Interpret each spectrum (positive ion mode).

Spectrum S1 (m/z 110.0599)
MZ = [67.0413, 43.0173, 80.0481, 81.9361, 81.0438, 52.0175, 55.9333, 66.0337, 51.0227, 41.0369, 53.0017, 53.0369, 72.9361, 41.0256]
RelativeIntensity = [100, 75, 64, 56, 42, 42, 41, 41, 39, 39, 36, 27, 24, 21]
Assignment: C6H7NO, [M+H]+: 6-Methyl-3-hydroxypyridine or an isomer (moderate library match). Cc1ccc(O)cn1. (Organoheterocyclic compounds > Pyridines and derivatives). Eluted at 0.4 min.
Peak assignments: 41.0369: C3H5+ (loss of C3H3NO) | 43.0173: C2H3O+ (loss of C4H5N) | 51.0227: C4H3+ (loss of C2H5NO) | 52.0175: C3H2N+ (loss of C3H6O) | 53.0017: C3HO+ (loss of C3H7N) | 53.0369: C4H5+ (loss of C2H3NO) | 66.0337: C4H4N+ (loss of C2H4O) | 80.0481: C5H6N+ (loss of CH2O)

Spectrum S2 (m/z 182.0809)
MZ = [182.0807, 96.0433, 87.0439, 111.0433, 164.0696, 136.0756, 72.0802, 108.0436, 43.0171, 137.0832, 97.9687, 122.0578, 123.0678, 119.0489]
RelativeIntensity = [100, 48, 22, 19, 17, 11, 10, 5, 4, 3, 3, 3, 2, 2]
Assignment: The ion is C9H12NO3+. Estimated probability 0.99. Eluted at 0.4 min.
Peak assignments: 43.0171: C2H3O+ | 87.0439: C4H7O2+ (loss of C5H5NO) | 96.0433: C5H6NO+ (loss of C4H6O2) | 108.0436: C6H6NO+ (loss of C3H6O2) | 111.0433: C6H7O2+ (loss of C3H5NO) | 119.0489: C8H7O+ (loss of CH5NO2) | 136.0756: C8H10NO+ (loss of CH2O2) | 164.0696: C9H10NO2+ (loss of H2O) | 182.0807: C9H12NO3+ (precursor)

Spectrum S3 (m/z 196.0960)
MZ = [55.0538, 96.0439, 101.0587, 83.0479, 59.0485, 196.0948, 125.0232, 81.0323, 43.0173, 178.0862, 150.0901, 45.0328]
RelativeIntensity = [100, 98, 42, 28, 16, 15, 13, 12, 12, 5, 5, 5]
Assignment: The ion is C10H14NO3+. Estimated probability 0.99. Eluted at 0.5 min.
Structure candidates for C10H13NO3 [M+H]+, most likely first: 5-(4-oxo-1-pyridinyl)pentanoic acid, O=C(O)CCCCn1ccc(=O)cc1 (0.14) | O=C([O-])CCCC[n+]1cccc(O)c1 (in silico) (0.03) | something else (0.83)
Peak assignments: 43.0173: C2H3O+ | 45.0328: C2H5O+ | 55.0538: C4H7+ | 59.0485: C3H7O+ | 81.0323: C5H5O+ | 83.0479: C5H7O+ | 96.0439: C5H6NO+ | 101.0587: C5H9O2+ (loss of C5H5NO) | 125.0232: C6H5O3+ (loss of C4H9N) | 150.0901: C9H12NO+ (loss of CH2O2) | 178.0862: C10H12NO2+ (loss of H2O) | 196.0948: C10H14NO3+ (precursor)

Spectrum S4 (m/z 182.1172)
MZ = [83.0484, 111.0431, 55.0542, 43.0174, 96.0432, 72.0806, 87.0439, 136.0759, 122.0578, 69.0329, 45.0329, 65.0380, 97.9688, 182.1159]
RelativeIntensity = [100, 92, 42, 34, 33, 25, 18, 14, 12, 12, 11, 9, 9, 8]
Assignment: The ion is C10H16NO2+. Estimated probability 1.00. Eluted at 0.5 min.
Peak assignments: 43.0174: C2H3O+ | 45.0329: C2H5O+ | 55.0542: C4H7+ | 65.0380: C5H5+ | 69.0329: C4H5O+ | 72.0806: C4H10N+ | 83.0484: C5H7O+ (loss of C5H9NO) | 87.0439: C4H7O2+ (loss of C6H9N) | 96.0432: C5H6NO+ (loss of C5H10O) | 111.0431: C6H7O2+ (loss of C4H9N) | 136.0759: C8H10NO+ (loss of C2H6O) | 182.1159: C10H16NO2+ (precursor)

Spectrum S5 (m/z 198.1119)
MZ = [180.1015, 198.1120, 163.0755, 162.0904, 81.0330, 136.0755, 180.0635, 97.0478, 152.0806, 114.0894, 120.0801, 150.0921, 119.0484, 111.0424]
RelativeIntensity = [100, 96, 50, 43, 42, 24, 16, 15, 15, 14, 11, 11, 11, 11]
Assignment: Likely formula C10H15NO3 ([M+H]+, ion C10H16NO3+). Estimated probability 0.88. Eluted at 0.5 min.
Peak assignments: 81.0330: C5H5O+ | 111.0424: C6H7O2+ (loss of C4H9NO) | 114.0894: C6H12NO+ (loss of C4H4O2) | 119.0484: C8H7O+ (loss of C2H9NO2) | 120.0801: C8H10N+ (loss of C2H6O3) | 136.0755: C8H10NO+ (loss of C2H6O2) | 150.0921: C9H12NO+ (loss of CH4O2) | 162.0904: C10H12NO+ (loss of 2 H2O) | 163.0755: C10H11O2+ (loss of H2O + NH3) | 180.1015: C10H14NO2+ (loss of H2O) | 198.1120: C10H16NO3+ (precursor)

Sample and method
Organism: Penicillium atrosanguineum
Mass spectrometer: 6545 Q-TOF LC/MS
Extract: methanol 1:1
Medium: MEA-OX
Time: 11 days
Strain: 34669
Genotype: wild type
Title: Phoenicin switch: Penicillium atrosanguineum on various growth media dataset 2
Tags: Penicillium, phoenicin
Accession: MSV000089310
